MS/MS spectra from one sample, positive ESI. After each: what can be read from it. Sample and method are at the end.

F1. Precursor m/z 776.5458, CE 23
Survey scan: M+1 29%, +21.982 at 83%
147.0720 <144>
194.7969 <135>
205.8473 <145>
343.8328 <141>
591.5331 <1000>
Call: Fragments are those of a phosphatidylserine. Mass fits PS 35:1, C41H78NO10P, as [M+H]+. Only the total of carbons and double bonds is known. It comes off at 1336 s.
Peaks:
  591.5331 C38H71O4+ loss of C3H8NO6P

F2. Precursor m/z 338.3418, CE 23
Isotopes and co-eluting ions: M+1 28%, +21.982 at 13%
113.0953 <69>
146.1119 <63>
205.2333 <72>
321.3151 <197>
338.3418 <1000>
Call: Ion formula C22H44NO+; adduct and structure open. It comes off at 1344 s.
Peaks:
  338.3418 C22H44NO+ (precursor)
  321.3151 C22H41O+ loss of NH3
  113.0953 C7H13O+

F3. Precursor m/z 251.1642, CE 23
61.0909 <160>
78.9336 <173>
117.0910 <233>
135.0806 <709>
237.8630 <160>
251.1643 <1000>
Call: Ion formula C15H23O3+; adduct and structure open. It comes off at 1345 s.
Peaks:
  251.1643 C15H23O3+ (precursor)
  135.0806 C9H11O+ loss of C6H12O2
  117.0910 C6H13O2+ loss of C9H10O

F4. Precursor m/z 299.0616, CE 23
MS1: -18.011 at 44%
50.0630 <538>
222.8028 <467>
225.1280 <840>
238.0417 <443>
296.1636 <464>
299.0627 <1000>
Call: Unassigned. It comes off at 1345 s.

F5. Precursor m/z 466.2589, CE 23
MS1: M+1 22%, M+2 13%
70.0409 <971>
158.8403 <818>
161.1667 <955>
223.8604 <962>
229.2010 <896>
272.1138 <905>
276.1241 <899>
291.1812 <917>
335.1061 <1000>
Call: Unassigned. It comes off at 1346 s.

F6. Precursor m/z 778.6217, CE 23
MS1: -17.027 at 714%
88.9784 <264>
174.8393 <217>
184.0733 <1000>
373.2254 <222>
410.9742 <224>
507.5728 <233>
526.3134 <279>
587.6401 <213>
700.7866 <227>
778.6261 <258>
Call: Not annotated. It comes off at 1355 s.

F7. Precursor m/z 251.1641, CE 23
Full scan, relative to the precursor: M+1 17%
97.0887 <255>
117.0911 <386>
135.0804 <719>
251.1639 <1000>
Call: Ion formula C15H23O3+; adduct and structure open. It comes off at 1356 s.
Peaks:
  251.1639 C15H23O3+ (precursor)
  135.0804 C9H11O+ loss of C6H12O2
  117.0911 C6H13O2+ loss of C9H10O

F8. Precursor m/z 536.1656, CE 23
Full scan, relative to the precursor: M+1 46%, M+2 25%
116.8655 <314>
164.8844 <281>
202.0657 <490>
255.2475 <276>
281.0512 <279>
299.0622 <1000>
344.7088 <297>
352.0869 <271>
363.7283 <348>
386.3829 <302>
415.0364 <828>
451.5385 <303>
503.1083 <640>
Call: Not annotated. It comes off at 1361 s.

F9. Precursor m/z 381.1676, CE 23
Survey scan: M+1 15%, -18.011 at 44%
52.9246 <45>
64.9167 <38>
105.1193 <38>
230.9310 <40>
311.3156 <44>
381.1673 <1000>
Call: No annotation. It comes off at 1362 s.

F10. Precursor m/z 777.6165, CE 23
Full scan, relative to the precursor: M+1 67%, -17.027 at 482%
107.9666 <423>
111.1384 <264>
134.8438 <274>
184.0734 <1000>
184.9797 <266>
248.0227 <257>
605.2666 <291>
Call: Unknown. It comes off at 1364 s.

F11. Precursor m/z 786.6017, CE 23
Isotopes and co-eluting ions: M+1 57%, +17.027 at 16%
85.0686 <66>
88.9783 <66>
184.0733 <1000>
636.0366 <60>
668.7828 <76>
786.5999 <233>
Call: Lipid: PC 36:2 (C44H84NO8P, [M+H]+). Sum composition; the individual chains are not resolved. It comes off at 1364 s.
Peaks:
  786.5999 C44H85NO8P+ (precursor)
  184.0733 C5H15NO4P+

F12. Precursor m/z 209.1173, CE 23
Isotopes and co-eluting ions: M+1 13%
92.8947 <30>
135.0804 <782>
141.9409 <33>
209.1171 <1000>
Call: Ion formula C12H17O3+; adduct and structure open. It comes off at 1366 s.
Peaks:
  209.1171 C12H17O3+ (precursor)
  135.0804 C9H11O+ loss of C3H6O2

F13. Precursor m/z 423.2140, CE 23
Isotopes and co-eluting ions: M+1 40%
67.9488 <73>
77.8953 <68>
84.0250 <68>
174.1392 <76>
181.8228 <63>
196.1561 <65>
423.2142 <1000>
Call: No annotation. It comes off at 1374 s.

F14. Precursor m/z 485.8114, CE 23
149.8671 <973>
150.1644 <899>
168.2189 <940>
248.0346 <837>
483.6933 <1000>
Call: Unknown. It comes off at 1389 s.

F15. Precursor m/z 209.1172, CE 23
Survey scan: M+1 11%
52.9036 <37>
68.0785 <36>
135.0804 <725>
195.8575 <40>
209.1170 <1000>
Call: Ion formula C12H17O3+; adduct and structure open. It comes off at 1398 s.
Peaks:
  209.1170 C12H17O3+ (precursor)
  135.0804 C9H11O+ loss of C3H6O2

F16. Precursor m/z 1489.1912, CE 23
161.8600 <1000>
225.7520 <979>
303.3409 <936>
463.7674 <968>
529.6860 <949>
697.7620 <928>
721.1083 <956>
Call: No confident match or formula. It comes off at 1404 s.

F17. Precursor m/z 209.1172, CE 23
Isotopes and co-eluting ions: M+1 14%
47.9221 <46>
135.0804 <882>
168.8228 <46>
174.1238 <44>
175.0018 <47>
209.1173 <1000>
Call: Ion formula C12H17O3+; adduct and structure open. It comes off at 1409 s.
Peaks:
  209.1173 C12H17O3+ (precursor)
  135.0804 C9H11O+ loss of C3H6O2

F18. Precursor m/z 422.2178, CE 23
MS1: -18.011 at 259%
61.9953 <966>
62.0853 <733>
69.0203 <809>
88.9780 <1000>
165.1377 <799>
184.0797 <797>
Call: Unassigned. It comes off at 1414 s.

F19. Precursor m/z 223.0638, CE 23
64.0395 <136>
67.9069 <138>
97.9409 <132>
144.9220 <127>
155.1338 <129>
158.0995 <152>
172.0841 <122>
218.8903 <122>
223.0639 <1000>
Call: Unknown. It comes off at 1424 s.

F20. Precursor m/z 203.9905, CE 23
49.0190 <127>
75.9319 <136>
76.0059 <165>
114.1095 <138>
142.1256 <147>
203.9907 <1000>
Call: Not annotated. It comes off at 1443 s.

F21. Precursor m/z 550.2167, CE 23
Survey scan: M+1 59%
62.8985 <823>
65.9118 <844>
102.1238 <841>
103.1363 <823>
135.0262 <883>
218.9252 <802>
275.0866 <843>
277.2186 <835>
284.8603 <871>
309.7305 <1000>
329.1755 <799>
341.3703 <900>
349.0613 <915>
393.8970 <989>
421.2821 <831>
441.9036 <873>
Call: No confident match or formula. It comes off at 1447 s.

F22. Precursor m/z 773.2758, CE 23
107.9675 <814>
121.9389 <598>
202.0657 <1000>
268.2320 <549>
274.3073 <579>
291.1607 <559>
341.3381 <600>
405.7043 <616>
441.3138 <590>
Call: Unknown. It comes off at 1449 s.

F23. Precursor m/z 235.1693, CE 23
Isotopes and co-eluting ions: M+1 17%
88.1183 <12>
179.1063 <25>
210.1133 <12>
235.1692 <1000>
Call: Ion formula C15H23O2+; adduct and structure open. It comes off at 1452 s.
Peaks:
  235.1692 C15H23O2+ (precursor)
  179.1063 C11H15O2+ loss of C4H8

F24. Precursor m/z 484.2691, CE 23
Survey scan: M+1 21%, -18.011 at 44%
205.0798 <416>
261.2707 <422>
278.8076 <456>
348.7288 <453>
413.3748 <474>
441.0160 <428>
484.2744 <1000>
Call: Not annotated. It comes off at 1472 s.

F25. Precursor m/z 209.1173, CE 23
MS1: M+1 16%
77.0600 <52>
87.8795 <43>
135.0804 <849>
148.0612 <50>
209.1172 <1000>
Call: Ion formula C12H17O3+; adduct and structure open. It comes off at 1484 s.
Peaks:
  209.1172 C12H17O3+ (precursor)
  135.0804 C9H11O+ loss of C3H6O2
  77.0600 C3H9O2+ loss of C9H8O

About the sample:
Organism or sample type: Homo sapiens
Acquired on: Thermo Orbitrap Exploris 240
Preparation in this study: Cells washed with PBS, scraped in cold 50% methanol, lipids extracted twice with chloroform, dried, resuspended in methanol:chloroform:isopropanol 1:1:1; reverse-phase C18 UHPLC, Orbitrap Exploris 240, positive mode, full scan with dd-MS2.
This injection: treatment: HCMV infection (TB40/E-GFP); strain: HFF-hTERT fibroblasts; material: cultured fibroblast cells; time: 72 hours post infection; chromatography: Reversed phase; Phenomenex Kinetex C18 (100 x 2.1mm,2.6um)
Study: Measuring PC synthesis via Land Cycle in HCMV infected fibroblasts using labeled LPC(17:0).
